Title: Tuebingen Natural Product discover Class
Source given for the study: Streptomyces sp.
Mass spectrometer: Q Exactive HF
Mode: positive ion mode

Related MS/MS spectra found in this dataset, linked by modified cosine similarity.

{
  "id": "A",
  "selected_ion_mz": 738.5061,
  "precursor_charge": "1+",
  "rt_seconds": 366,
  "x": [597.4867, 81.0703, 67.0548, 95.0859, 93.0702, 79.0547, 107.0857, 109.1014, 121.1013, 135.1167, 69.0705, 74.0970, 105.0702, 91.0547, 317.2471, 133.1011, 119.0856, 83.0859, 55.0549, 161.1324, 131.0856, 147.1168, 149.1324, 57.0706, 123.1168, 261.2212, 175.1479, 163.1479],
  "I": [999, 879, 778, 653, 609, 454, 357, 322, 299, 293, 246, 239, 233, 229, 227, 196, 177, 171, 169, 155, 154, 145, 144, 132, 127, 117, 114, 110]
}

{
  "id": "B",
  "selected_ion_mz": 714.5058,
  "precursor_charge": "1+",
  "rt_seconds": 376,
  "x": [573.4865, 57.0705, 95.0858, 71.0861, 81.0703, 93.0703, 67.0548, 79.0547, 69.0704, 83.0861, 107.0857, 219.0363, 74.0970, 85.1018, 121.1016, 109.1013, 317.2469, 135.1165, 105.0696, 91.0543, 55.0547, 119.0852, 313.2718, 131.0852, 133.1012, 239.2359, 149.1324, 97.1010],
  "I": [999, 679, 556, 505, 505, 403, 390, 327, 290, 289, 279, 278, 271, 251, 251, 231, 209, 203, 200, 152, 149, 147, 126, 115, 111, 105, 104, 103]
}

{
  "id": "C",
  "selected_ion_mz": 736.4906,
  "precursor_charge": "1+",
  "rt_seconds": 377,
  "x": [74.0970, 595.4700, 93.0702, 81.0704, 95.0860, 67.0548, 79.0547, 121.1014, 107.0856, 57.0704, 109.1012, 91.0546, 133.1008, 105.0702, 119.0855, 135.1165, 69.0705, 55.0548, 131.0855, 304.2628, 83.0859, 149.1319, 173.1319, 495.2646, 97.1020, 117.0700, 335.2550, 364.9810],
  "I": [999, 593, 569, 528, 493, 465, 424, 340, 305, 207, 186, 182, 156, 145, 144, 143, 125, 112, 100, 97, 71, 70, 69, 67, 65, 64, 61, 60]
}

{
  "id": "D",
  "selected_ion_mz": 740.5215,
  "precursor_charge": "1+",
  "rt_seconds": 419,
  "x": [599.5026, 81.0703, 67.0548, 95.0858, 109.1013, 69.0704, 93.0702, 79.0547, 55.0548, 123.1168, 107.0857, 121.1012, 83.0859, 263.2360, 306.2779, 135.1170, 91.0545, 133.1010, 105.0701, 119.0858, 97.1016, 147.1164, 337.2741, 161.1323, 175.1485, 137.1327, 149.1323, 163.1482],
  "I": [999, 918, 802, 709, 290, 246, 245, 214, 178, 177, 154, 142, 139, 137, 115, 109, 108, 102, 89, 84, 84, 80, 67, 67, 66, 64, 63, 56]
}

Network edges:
A - B: 24.0003 (+C2)
D - A: 2.0154 (+H2)
A - C: 2.0155 (+H2)

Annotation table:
B: [M+H]+ of PE 34:3, C39H72NO8P (rule-based lipid annotation).
A: Fragment formulas: 95.0859 C7H11+, 93.0702 C7H9+, 81.0703 C6H9+, 67.0548 C5H7+. [M+H]+ of PE 36:5, C41H72NO8P (rule-based lipid annotation). Only the total of carbons and double bonds is known.
D: [M+H]+ of PE 36:4, C41H74NO8P (rule-based lipid annotation). Sum composition; the individual chains are not resolved.
C: Lipid: PE 36:6 (C41H70NO8P, [M+H]+).
